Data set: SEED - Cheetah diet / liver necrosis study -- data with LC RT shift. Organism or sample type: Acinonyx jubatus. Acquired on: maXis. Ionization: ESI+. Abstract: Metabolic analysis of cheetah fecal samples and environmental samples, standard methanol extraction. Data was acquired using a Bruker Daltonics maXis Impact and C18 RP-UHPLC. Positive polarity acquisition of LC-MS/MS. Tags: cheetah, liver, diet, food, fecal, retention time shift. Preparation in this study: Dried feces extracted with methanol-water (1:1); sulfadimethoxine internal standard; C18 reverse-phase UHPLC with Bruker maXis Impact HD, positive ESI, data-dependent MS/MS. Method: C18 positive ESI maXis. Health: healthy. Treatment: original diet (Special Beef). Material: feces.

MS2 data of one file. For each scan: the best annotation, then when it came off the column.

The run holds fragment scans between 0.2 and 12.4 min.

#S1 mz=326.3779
77.0042 = 2
121.0133 = 2
184.2080 = 4
186.2212 = 23 <C12H28N+>
267.1629 = 2
326.3794 = 100 <C22H48N+ precursor>
#S2 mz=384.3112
81.0700 = 9 <C6H9+>
85.0285 = 100 <C4H5O2+>
86.0348 = 5
95.0863 = 7 <C7H11+>
97.1034 = 4
109.1019 = 5 <C8H13+>
111.1170 = 7 <C8H15+>
123.1169 = 5 <C9H15+>
135.1160 = 5
137.1321 = 6 <C10H17+>
144.1008 = 10
145.1024 = 5
151.1500 = 5
325.2318 = 9
327.2529 = 25 <C19H35O4+ loss of C3H7N>
328.2524 = 4
384.3100 = 33 <C22H42NO4+ precursor>
#S3 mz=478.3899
135.1159 = 8
143.0939 = 8
145.1035 = 13
147.1194 = 10
148.0040 = 13
159.1152 = 14
170.1547 = 59 <C10H20NO+>
171.1165 = 9 <C13H15+>
173.1333 = 8 <C13H17+>
187.1482 = 9 <C14H19+>
199.1469 = 11
213.1657 = 14
227.1445 = 17
227.1779 = 11
241.1952 = 11 <C18H25+>
337.2526 = 22
424.3568 = 100 <C29H46NO+ loss of 3 H2O>
425.3573 = 21
#S4 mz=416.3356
85.0290 = 52 <C4H5O2+>
131.0848 = 13 <C10H11+>
135.1174 = 14 <C10H15+>
145.1024 = 25 <C11H13+>
147.1176 = 20 <C11H15+>
159.1178 = 31 <C12H15+>
161.1326 = 17 <C12H17+>
171.1178 = 15 <C13H15+>
173.1332 = 18 <C13H17+>
199.1476 = 18 <C15H19+>
213.1629 = 18
227.1791 = 14 <C17H23+>
239.1805 = 15
254.2026 = 13
255.2129 = 15
397.3088 = 100
398.3134 = 34
416.3381 = 72 <C23H46NO5+ precursor>
#S5 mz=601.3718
123.1166 = 1 <C9H15+>
137.0980 = 1
151.0774 = 3
165.0915 = 23 <C10H13O2+>
205.1239 = 2
217.0871 = 2 <C13H13O3+>
297.1212 = 1
298.1293 = 2
427.3535 = 6
428.3661 = 2
437.1964 = 1
581.2499 = 1
598.2719 = 2
601.3725 = 100 <C33H54NaO8+ precursor>
#S6 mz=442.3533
85.0294 = 56 <C4H5O2+>
95.0874 = 8
109.1025 = 9
119.0849 = 10 <C9H11+>
121.1004 = 22 <C9H13+>
133.0999 = 11
135.1183 = 18
144.1008 = 21
145.0507 = 9 <C6H9O4+>
149.1331 = 12 <C11H17+>
161.1339 = 8
163.1508 = 8
189.1630 = 18
191.1807 = 22 <C14H23+>
203.1797 = 50 <C15H23+>
204.1802 = 17
364.3344 = 18
442.3516 = 100 <C25H48NO5+ precursor>
#S7 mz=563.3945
97.0642 = 15 <C6H9O+>
147.1183 = 5
149.0948 = 8
177.1284 = 28 <C12H17O+>
189.1624 = 5
207.2088 = 6
215.1438 = 7 <C15H19O+>
257.1891 = 6
271.2046 = 8
325.2841 = 6
365.3212 = 13 <C27H41+>
366.3194 = 6
383.3328 = 81
384.3335 = 13
385.3390 = 6
401.3421 = 100 <C27H45O2+>
402.3451 = 34
403.3502 = 6

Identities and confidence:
S1 (326.3779): Composition C22H48N+; not identified further. Likely class: Organonitrogen compounds. Estimated probability 1.00. Retention time: 7.4 min.
S2 (384.3112): [M]+ of CAR 15:1, C22H42NO4. Estimated probability 0.93. Retention time: 6.3 min.
S3 (478.3899): Composition C29H52NO4+; not identified further. Likely class: Steroids and steroid derivatives. Estimated probability 1.00. Retention time: 6.1 min.
S4 (416.3356): [M+H]+ of CAR 16:0;O, C23H45NO5 (rule-based lipid annotation). Retention time: 6.3 min.
S5 (601.3718): C33H54NaO8+; most likely C33H54O8 as [M+Na]+. No structure assigned. Likely class: Steroids and steroid derivatives. This ion alone may not settle the call. Retention time: 6.0 min.
S6 (442.3533): Level 3: CAR 18:1;O | C25H47NO5 | [M+H]+. Retention time: 6.5 min.
S7 (563.3945): C33H55O7+; most likely C33H54O7 as [M+H]+. No structure assigned. Likely class: Steroids and steroid derivatives. Retention time: 7.5 min.
